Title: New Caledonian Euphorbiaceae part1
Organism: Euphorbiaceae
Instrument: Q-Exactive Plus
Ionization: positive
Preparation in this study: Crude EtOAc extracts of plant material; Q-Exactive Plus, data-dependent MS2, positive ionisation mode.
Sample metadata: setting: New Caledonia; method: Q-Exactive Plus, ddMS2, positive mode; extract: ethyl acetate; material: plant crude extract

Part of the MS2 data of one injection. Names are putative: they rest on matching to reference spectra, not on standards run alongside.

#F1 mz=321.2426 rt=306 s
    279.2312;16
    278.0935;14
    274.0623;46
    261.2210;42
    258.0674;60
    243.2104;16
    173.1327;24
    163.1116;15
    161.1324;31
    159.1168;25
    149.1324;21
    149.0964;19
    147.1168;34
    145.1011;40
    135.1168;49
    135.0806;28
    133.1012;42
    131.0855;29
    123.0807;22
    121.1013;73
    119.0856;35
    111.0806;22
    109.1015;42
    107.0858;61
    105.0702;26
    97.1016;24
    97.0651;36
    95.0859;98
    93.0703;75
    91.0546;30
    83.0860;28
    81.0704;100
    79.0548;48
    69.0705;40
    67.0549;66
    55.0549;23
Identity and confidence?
[M+H]+ of C20H32O3. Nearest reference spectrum 5-(1,2,4a,5-tetramethyl-7-oxo-3,4,8,8a-tetrahydro-2H-naphthalen-1-yl)-3-methylpentanoic acid, CC1=CC(=O)CC2C1(C)CCC(C)C2(C)CCC(C)CC(=O)O; the fit is partial, so an isomer is as likely.
Assigned peaks: 173.1327 = C13H17+; 163.1116 = C11H15O+; 161.1324 = C12H17+; 159.1168 = C12H15+; 149.1324 = C11H17+; 149.0964 = C10H13O+; 147.1168 = C11H15+; 145.1011 = C11H13+; 135.1168 = C10H15+; 135.0806 = C9H11O+; 133.1012 = C10H13+; 131.0855 = C10H11+; 123.0807 = C8H11O+; 121.1013 = C9H13+; 119.0856 = C9H11+; 111.0806 = C7H11O+; 109.1015 = C8H13+; 107.0858 = C8H11+; 105.0702 = C8H9+; 97.1016 = C7H13+; 97.0651 = C6H9O+; 95.0859 = C7H11+; 93.0703 = C7H9+; 91.0546 = C7H7+; 83.0860 = C6H11+; 81.0704 = C6H9+; 79.0548 = C6H7+; 69.0705 = C5H9+; 67.0549 = C5H7+; 55.0549 = C4H7+

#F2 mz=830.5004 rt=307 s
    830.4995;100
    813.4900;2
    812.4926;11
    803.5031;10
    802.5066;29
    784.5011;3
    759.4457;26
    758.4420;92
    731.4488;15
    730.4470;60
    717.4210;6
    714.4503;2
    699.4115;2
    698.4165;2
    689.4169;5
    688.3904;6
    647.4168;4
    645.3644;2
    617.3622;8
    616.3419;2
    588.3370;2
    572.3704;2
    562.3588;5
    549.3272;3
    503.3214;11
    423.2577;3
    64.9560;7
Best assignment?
Level 3: C40H69N7O10 | [M+Na]+ | Comptonellin G or isomer | C=CC(C)CC1NC(=O)C(CC(C)C(C)OC=O)N(C)C(=O)C(C)N(C)C(=O)C(C(C)CC)NC(=O)C(C(O)C(C)C)NC(=O)C(C)N(C)C(=O)C(C)N(C)C1=O.
Assigned peaks: 830.4995 = C40H69N7NaO10+ (precursor); 812.4926 = C40H67N7NaO9+ (H2O lost); 802.5066 = C39H69N7NaO9+ (CO lost); 698.4165 = C37H56N5O8+

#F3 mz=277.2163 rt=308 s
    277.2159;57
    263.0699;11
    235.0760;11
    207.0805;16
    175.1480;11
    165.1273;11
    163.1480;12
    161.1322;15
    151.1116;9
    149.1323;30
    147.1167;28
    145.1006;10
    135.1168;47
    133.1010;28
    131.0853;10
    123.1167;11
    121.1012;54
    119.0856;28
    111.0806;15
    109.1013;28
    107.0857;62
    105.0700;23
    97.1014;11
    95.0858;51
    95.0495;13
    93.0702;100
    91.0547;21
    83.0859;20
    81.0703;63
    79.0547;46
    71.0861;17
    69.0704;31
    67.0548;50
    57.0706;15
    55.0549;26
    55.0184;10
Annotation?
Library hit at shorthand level: FA 18:4 | C18H28O2 | [M+H]+.
Assigned peaks: 277.2159 = C18H29O2+ (precursor); 175.1480 = C13H19+; 165.1273 = C11H17O+; 163.1480 = C12H19+; 161.1322 = C12H17+; 151.1116 = C10H15O+; 149.1323 = C11H17+; 147.1167 = C11H15+; 145.1006 = C11H13+; 135.1168 = C10H15+; 133.1010 = C10H13+; 131.0853 = C10H11+; 123.1167 = C9H15+; 121.1012 = C9H13+; 119.0856 = C9H11+; 111.0806 = C7H11O+; 109.1013 = C8H13+; 107.0857 = C8H11+; 105.0700 = C8H9+; 97.1014 = C7H13+; 95.0858 = C7H11+; 95.0495 = C6H7O+; 93.0702 = C7H9+; 91.0547 = C7H7+; 83.0859 = C6H11+; 81.0703 = C6H9+; 79.0547 = C6H7+; 71.0861 = C5H11+; 69.0704 = C5H9+; 67.0548 = C5H7+; 57.0706 = C4H9+; 55.0549 = C4H7+

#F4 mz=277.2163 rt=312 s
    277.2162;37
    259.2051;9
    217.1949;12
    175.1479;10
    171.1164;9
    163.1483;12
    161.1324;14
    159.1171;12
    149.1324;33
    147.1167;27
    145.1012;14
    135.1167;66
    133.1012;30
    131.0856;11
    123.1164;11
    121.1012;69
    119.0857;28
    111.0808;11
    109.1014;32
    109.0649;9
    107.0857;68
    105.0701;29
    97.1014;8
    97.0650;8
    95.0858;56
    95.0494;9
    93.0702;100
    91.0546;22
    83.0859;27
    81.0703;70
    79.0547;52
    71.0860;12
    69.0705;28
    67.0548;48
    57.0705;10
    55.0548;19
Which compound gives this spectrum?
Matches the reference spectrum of FA 18:4: C18H28O2, ion [M+H]+.
Assigned peaks: 277.2162 = C18H29O2+ (precursor); 259.2051 = C18H27O+ (H2O lost); 175.1479 = C13H19+; 163.1483 = C12H19+; 161.1324 = C12H17+; 159.1171 = C12H15+; 149.1324 = C11H17+; 147.1167 = C11H15+; 145.1012 = C11H13+; 135.1167 = C10H15+; 133.1012 = C10H13+; 131.0856 = C10H11+; 123.1164 = C9H15+; 121.1012 = C9H13+; 119.0857 = C9H11+; 111.0808 = C7H11O+; 109.1014 = C8H13+; 109.0649 = C7H9O+; 107.0857 = C8H11+; 105.0701 = C8H9+; 97.1014 = C7H13+; 97.0650 = C6H9O+; 95.0858 = C7H11+; 95.0494 = C6H7O+; 93.0702 = C7H9+; 91.0546 = C7H7+; 83.0859 = C6H11+; 81.0703 = C6H9+; 79.0547 = C6H7+; 71.0860 = C5H11+; 69.0705 = C5H9+; 67.0548 = C5H7+; 57.0705 = C4H9+; 55.0548 = C4H7+

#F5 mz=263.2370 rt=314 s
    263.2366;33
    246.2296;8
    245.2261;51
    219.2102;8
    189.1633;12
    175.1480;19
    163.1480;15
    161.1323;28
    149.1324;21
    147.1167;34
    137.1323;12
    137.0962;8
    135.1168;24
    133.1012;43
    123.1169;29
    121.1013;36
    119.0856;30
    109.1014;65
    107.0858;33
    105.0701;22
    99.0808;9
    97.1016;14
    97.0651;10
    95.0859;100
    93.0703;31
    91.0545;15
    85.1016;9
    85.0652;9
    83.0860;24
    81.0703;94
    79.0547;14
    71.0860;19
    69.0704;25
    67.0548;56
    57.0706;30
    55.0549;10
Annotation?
Neutral formula C18H30O ([M+H]+); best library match 2,4,6-Tri-tert-butylphenol, SMILES CC(C)(C)c1cc(C(C)(C)C)c(O)c(C(C)(C)C)c1.
Assigned peaks: 263.2366 = C18H31O+ (precursor); 245.2261 = C18H29+ (H2O lost); 189.1633 = C14H21+ (C4H10O lost); 175.1480 = C13H19+ (C5H12O lost); 163.1480 = C12H19+; 161.1323 = C12H17+; 149.1324 = C11H17+; 147.1167 = C11H15+; 135.1168 = C10H15+; 133.1012 = C10H13+; 123.1169 = C9H15+; 121.1013 = C9H13+; 119.0856 = C9H11+; 109.1014 = C8H13+; 107.0858 = C8H11+; 105.0701 = C8H9+; 95.0859 = C7H11+; 93.0703 = C7H9+; 91.0545 = C7H7+; 83.0860 = C6H11+; 81.0703 = C6H9+; 79.0547 = C6H7+; 69.0704 = C5H9+; 67.0548 = C5H7+; 57.0706 = C4H9+; 55.0549 = C4H7+

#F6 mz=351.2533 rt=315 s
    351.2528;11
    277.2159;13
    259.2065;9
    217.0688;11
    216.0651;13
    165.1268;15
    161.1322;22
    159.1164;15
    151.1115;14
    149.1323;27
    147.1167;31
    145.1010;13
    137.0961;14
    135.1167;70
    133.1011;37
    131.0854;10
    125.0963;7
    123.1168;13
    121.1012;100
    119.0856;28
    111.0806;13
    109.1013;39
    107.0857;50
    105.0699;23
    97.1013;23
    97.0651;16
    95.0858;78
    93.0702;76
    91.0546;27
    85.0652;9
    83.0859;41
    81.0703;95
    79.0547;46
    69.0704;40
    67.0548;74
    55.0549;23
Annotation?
[M+H]+ of C21H34O4. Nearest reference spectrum 10-Gingerol, CCCCCCCCCC(O)CC(=O)CCc1ccc(O)c(OC)c1; the fit is partial, so an isomer is as likely. Chain, branch and double-bond positions are not determined.
Assigned peaks: 351.2528 = C21H35O4+ (precursor); 149.1323 = C11H17+; 147.1167 = C11H15+; 135.1167 = C10H15+; 133.1011 = C10H13+; 123.1168 = C9H15+; 121.1012 = C9H13+; 119.0856 = C9H11+; 109.1013 = C8H13+; 107.0857 = C8H11+; 105.0699 = C8H9+; 97.1013 = C7H13+; 97.0651 = C6H9O+; 95.0858 = C7H11+; 93.0702 = C7H9+; 91.0546 = C7H7+; 83.0859 = C6H11+; 81.0703 = C6H9+; 79.0547 = C6H7+; 69.0704 = C5H9+; 67.0548 = C5H7+; 55.0549 = C4H7+

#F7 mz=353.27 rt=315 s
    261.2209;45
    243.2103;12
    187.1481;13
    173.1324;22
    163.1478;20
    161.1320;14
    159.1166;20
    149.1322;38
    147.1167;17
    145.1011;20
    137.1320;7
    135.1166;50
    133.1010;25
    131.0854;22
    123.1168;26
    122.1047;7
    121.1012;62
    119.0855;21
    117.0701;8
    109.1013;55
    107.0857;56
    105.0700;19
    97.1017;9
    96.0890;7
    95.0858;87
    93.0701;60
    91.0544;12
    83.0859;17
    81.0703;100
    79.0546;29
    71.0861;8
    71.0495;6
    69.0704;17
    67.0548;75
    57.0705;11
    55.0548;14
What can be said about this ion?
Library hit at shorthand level: MG 18:3 | C21H36O4 | [M+H]+.
Assigned peaks: 261.2209 = C18H29O+ (C3H8O3 lost); 243.2103 = C18H27+; 187.1481 = C14H19+; 173.1324 = C13H17+; 163.1478 = C12H19+; 161.1320 = C12H17+; 159.1166 = C12H15+; 149.1322 = C11H17+; 147.1167 = C11H15+; 145.1011 = C11H13+; 137.1320 = C10H17+; 135.1166 = C10H15+; 133.1010 = C10H13+; 131.0854 = C10H11+; 123.1168 = C9H15+; 121.1012 = C9H13+; 119.0855 = C9H11+; 117.0701 = C9H9+; 109.1013 = C8H13+; 107.0857 = C8H11+; 105.0700 = C8H9+; 97.1017 = C7H13+; 95.0858 = C7H11+; 93.0701 = C7H9+; 91.0544 = C7H7+; 83.0859 = C6H11+; 81.0703 = C6H9+; 79.0546 = C6H7+; 71.0495 = C4H7O+; 69.0704 = C5H9+; 67.0548 = C5H7+; 57.0705 = C4H9+; 55.0548 = C4H7+

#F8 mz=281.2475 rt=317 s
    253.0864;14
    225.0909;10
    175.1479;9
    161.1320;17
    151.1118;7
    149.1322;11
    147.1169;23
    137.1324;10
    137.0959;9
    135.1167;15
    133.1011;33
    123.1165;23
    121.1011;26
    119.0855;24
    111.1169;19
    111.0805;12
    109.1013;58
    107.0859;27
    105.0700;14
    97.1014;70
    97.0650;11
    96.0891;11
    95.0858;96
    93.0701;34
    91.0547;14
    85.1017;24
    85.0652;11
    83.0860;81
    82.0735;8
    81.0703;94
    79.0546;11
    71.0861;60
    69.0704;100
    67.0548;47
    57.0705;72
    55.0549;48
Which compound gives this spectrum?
[M+H]+ of FA 18:2, C18H32O2; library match, given at the level the spectrum supports.
Assigned peaks: 149.1322 = C11H17+; 147.1169 = C11H15+; 137.1324 = C10H17+; 137.0959 = C9H13O+; 135.1167 = C10H15+; 133.1011 = C10H13+; 123.1165 = C9H15+; 121.1011 = C9H13+; 119.0855 = C9H11+; 111.1169 = C8H15+; 111.0805 = C7H11O+; 109.1013 = C8H13+; 107.0859 = C8H11+; 105.0700 = C8H9+; 97.1014 = C7H13+; 97.0650 = C6H9O+; 95.0858 = C7H11+; 93.0701 = C7H9+; 91.0547 = C7H7+; 85.0652 = C5H9O+; 83.0860 = C6H11+; 81.0703 = C6H9+; 79.0546 = C6H7+; 71.0861 = C5H11+; 69.0704 = C5H9+; 67.0548 = C5H7+; 57.0705 = C4H9+; 55.0549 = C4H7+

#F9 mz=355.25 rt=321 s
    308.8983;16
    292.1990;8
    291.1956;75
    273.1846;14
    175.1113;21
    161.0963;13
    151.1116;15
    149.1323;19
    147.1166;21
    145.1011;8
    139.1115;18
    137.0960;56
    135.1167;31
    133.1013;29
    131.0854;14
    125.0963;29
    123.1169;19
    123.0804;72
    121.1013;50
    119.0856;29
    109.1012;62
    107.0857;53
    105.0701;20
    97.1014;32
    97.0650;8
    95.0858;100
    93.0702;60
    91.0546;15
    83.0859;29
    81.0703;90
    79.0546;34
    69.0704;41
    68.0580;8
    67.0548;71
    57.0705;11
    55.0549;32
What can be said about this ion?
No annotation.

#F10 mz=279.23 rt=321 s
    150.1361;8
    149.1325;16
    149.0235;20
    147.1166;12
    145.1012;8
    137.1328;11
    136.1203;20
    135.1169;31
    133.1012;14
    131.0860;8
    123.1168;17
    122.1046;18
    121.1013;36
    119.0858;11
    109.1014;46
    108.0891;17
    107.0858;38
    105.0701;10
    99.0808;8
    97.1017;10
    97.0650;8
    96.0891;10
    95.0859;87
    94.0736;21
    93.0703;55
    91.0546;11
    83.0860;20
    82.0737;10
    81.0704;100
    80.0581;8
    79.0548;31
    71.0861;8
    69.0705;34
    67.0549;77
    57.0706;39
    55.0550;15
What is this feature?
[M+H]+ of FA 18:3, C18H30O2; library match, given at the level the spectrum supports.
Assigned peaks: 149.1325 = C11H17+; 147.1166 = C11H15+; 137.1328 = C10H17+; 135.1169 = C10H15+; 133.1012 = C10H13+; 123.1168 = C9H15+; 121.1013 = C9H13+; 119.0858 = C9H11+; 109.1014 = C8H13+; 107.0858 = C8H11+; 105.0701 = C8H9+; 99.0808 = C6H11O+; 97.1017 = C7H13+; 95.0859 = C7H11+; 93.0703 = C7H9+; 91.0546 = C7H7+; 83.0860 = C6H11+; 81.0704 = C6H9+; 79.0548 = C6H7+; 69.0705 = C5H9+; 67.0549 = C5H7+; 57.0706 = C4H9+; 55.0550 = C4H7+

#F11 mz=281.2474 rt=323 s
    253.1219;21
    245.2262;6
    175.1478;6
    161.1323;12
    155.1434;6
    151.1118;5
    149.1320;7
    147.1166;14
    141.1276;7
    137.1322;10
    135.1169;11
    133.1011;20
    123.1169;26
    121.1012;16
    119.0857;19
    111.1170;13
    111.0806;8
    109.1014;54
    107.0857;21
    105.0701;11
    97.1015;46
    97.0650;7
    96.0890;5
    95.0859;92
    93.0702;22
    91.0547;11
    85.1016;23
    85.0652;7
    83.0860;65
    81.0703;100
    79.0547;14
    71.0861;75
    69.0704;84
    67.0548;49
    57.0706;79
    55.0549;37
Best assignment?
FA 18:2, C18H32O2, [M+H]+ (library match).
Assigned peaks: 149.1320 = C11H17+; 147.1166 = C11H15+; 137.1322 = C10H17+; 135.1169 = C10H15+; 133.1011 = C10H13+; 123.1169 = C9H15+; 121.1012 = C9H13+; 119.0857 = C9H11+; 111.1170 = C8H15+; 111.0806 = C7H11O+; 109.1014 = C8H13+; 107.0857 = C8H11+; 105.0701 = C8H9+; 97.1015 = C7H13+; 97.0650 = C6H9O+; 95.0859 = C7H11+; 93.0702 = C7H9+; 91.0547 = C7H7+; 85.0652 = C5H9O+; 83.0860 = C6H11+; 81.0703 = C6H9+; 79.0547 = C6H7+; 71.0861 = C5H11+; 69.0704 = C5H9+; 67.0548 = C5H7+; 57.0706 = C4H9+; 55.0549 = C4H7+

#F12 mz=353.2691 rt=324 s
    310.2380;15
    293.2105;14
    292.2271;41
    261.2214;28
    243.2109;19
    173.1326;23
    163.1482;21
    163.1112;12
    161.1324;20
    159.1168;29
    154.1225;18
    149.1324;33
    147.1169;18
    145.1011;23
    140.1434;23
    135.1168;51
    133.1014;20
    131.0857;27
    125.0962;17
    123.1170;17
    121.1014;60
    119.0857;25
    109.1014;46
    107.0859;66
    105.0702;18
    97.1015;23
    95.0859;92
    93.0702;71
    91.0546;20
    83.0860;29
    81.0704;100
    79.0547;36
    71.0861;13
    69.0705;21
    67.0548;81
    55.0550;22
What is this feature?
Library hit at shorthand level: MG 18:3 | C21H36O4 | [M+H]+.
Assigned peaks: 261.2214 = C18H29O+ (C3H8O3 lost); 243.2109 = C18H27+; 173.1326 = C13H17+; 163.1482 = C12H19+; 161.1324 = C12H17+; 159.1168 = C12H15+; 149.1324 = C11H17+; 147.1169 = C11H15+; 145.1011 = C11H13+; 135.1168 = C10H15+; 133.1014 = C10H13+; 131.0857 = C10H11+; 123.1170 = C9H15+; 121.1014 = C9H13+; 119.0857 = C9H11+; 109.1014 = C8H13+; 107.0859 = C8H11+; 105.0702 = C8H9+; 97.1015 = C7H13+; 95.0859 = C7H11+; 93.0702 = C7H9+; 91.0546 = C7H7+; 83.0860 = C6H11+; 81.0704 = C6H9+; 79.0547 = C6H7+; 69.0705 = C5H9+; 67.0548 = C5H7+; 55.0550 = C4H7+

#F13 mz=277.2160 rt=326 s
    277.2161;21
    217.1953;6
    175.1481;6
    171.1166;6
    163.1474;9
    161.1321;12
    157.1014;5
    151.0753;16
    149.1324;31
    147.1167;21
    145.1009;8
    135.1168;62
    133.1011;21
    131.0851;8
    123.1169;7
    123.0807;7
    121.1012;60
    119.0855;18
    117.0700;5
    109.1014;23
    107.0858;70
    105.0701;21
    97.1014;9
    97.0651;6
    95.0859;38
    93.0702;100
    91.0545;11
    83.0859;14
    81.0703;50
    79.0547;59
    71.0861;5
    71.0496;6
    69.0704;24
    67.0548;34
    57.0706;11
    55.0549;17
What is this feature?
Lipid FA 18:3;O (C18H30O3, [M+H-H2O]+), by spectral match.
Assigned peaks: 277.2161 = C18H29O2+ (precursor); 175.1481 = C13H19+; 161.1321 = C12H17+; 149.1324 = C11H17+; 147.1167 = C11H15+; 145.1009 = C11H13+; 135.1168 = C10H15+; 133.1011 = C10H13+; 131.0851 = C10H11+; 123.1169 = C9H15+; 123.0807 = C8H11O+; 121.1012 = C9H13+; 119.0855 = C9H11+; 117.0700 = C9H9+; 109.1014 = C8H13+; 107.0858 = C8H11+; 105.0701 = C8H9+; 97.1014 = C7H13+; 97.0651 = C6H9O+; 95.0859 = C7H11+; 93.0702 = C7H9+; 91.0545 = C7H7+; 83.0859 = C6H11+; 81.0703 = C6H9+; 79.0547 = C6H7+; 71.0496 = C4H7O+; 69.0704 = C5H9+; 67.0548 = C5H7+; 57.0706 = C4H9+; 55.0549 = C4H7+

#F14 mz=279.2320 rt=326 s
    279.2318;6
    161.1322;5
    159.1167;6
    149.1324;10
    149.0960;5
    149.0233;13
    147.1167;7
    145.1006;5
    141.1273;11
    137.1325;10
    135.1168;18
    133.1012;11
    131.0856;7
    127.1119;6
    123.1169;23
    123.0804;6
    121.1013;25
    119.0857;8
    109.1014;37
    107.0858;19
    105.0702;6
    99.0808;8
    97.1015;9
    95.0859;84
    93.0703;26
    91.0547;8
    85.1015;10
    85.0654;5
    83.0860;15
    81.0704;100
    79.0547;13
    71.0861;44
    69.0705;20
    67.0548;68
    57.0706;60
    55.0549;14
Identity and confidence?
Lipid FA 18:2;O (C18H32O3, [M+H-H2O]+), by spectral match.
Assigned peaks: 279.2318 = C18H31O2+ (precursor); 149.1324 = C11H17+; 149.0960 = C10H13O+; 147.1167 = C11H15+; 145.1006 = C11H13+; 137.1325 = C10H17+; 135.1168 = C10H15+; 133.1012 = C10H13+; 131.0856 = C10H11+; 123.1169 = C9H15+; 123.0804 = C8H11O+; 121.1013 = C9H13+; 119.0857 = C9H11+; 109.1014 = C8H13+; 107.0858 = C8H11+; 105.0702 = C8H9+; 99.0808 = C6H11O+; 97.1015 = C7H13+; 95.0859 = C7H11+; 93.0703 = C7H9+; 91.0547 = C7H7+; 85.1015 = C6H13+; 85.0654 = C5H9O+; 83.0860 = C6H11+; 81.0704 = C6H9+; 79.0547 = C6H7+; 71.0861 = C5H11+; 69.0705 = C5H9+; 67.0548 = C5H7+; 57.0706 = C4H9+; 55.0549 = C4H7+

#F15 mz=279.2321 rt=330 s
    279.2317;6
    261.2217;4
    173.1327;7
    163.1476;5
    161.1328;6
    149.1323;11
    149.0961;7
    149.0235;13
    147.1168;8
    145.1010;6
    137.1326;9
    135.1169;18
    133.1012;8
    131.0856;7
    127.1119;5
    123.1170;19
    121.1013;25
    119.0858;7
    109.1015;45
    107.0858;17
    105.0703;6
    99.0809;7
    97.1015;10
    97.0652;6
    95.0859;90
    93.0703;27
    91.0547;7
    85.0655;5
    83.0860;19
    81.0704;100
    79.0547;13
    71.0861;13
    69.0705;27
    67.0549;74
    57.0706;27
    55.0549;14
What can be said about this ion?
[M+H-H2O]+ of FA 18:2;O, C18H32O3; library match, given at the level the spectrum supports.
Assigned peaks: 279.2317 = C18H31O2+ (precursor); 261.2217 = C18H29O+ (H2O lost); 163.1476 = C12H19+; 149.1323 = C11H17+; 149.0961 = C10H13O+; 147.1168 = C11H15+; 145.1010 = C11H13+; 137.1326 = C10H17+; 135.1169 = C10H15+; 133.1012 = C10H13+; 131.0856 = C10H11+; 123.1170 = C9H15+; 121.1013 = C9H13+; 119.0858 = C9H11+; 109.1015 = C8H13+; 107.0858 = C8H11+; 105.0703 = C8H9+; 99.0809 = C6H11O+; 97.1015 = C7H13+; 97.0652 = C6H9O+; 95.0859 = C7H11+; 93.0703 = C7H9+; 91.0547 = C7H7+; 85.0655 = C5H9O+; 83.0860 = C6H11+; 81.0704 = C6H9+; 79.0547 = C6H7+; 71.0861 = C5H11+; 69.0705 = C5H9+; 67.0549 = C5H7+; 57.0706 = C4H9+; 55.0549 = C4H7+

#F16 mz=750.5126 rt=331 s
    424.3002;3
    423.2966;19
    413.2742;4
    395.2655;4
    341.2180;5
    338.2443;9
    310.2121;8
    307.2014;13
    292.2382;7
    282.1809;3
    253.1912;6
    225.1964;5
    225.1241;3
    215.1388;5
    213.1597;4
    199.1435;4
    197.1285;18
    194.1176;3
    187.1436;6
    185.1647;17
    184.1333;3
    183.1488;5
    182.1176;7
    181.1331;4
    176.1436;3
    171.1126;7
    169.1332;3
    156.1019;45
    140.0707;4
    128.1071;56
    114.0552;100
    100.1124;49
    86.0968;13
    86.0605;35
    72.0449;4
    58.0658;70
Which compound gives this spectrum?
Tentative: Comptonellin A (C38H67N7O8, [M+H]+), O=C1NC(C(C)CC)C(=O)N(C)C(C)C(=O)N(C)C(CC(C)C)C(=O)NC(CC(C)C=C)C(=O)N(C)C(C)C(=O)N(C)C(C)C(=O)NC1C(O)C(C)C, or a close isomer.
Assigned peaks: 338.2443 = C18H32N3O3+; 310.2121 = C16H28N3O3+; 307.2014 = C17H27N2O3+; 292.2382 = C17H30N3O+; 215.1388 = C10H19N2O3+; 213.1597 = C11H21N2O2+; 199.1435 = C10H19N2O2+; 197.1285 = C10H17N2O2+; 187.1436 = C9H19N2O2+; 185.1647 = C10H21N2O+; 183.1488 = C10H19N2O+; 182.1176 = C10H16NO2+; 181.1331 = C10H17N2O+; 171.1126 = C8H15N2O2+; 156.1019 = C8H14NO2+; 140.0707 = C7H10NO2+; 128.1071 = C7H14NO+; 114.0552 = C5H8NO2+; 100.1124 = C6H14N+

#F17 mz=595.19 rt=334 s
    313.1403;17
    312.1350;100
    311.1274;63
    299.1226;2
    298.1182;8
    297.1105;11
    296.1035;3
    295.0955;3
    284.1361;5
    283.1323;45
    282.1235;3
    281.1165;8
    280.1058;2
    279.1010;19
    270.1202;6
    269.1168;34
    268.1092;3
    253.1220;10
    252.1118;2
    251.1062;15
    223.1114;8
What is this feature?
Unknown.

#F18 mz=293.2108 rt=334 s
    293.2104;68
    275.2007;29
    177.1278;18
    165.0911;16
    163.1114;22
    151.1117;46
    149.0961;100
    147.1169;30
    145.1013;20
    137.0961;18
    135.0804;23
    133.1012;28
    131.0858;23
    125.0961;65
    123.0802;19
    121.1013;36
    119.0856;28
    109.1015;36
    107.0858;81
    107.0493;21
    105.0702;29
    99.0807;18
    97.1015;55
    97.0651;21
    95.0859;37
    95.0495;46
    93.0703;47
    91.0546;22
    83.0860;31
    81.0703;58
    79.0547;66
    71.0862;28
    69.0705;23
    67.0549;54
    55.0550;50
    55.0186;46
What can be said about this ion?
Lipid FA 18:3;O2 (C18H30O4, [M+H-H2O]+), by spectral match.
Assigned peaks: 293.2104 = C18H29O3+ (precursor); 275.2007 = C18H27O2+ (H2O lost); 163.1114 = C11H15O+; 151.1117 = C10H15O+; 149.0961 = C10H13O+; 147.1169 = C11H15+; 145.1013 = C11H13+; 137.0961 = C9H13O+; 135.0804 = C9H11O+; 133.1012 = C10H13+; 131.0858 = C10H11+; 125.0961 = C8H13O+; 123.0802 = C8H11O+; 121.1013 = C9H13+; 119.0856 = C9H11+; 109.1015 = C8H13+; 107.0858 = C8H11+; 107.0493 = C7H7O+; 105.0702 = C8H9+; 97.1015 = C7H13+; 97.0651 = C6H9O+; 95.0859 = C7H11+; 95.0495 = C6H7O+; 93.0703 = C7H9+; 91.0546 = C7H7+; 83.0860 = C6H11+; 81.0703 = C6H9+; 79.0547 = C6H7+; 71.0862 = C5H11+; 69.0705 = C5H9+; 67.0549 = C5H7+; 55.0550 = C4H7+; 55.0186 = C3H3O+
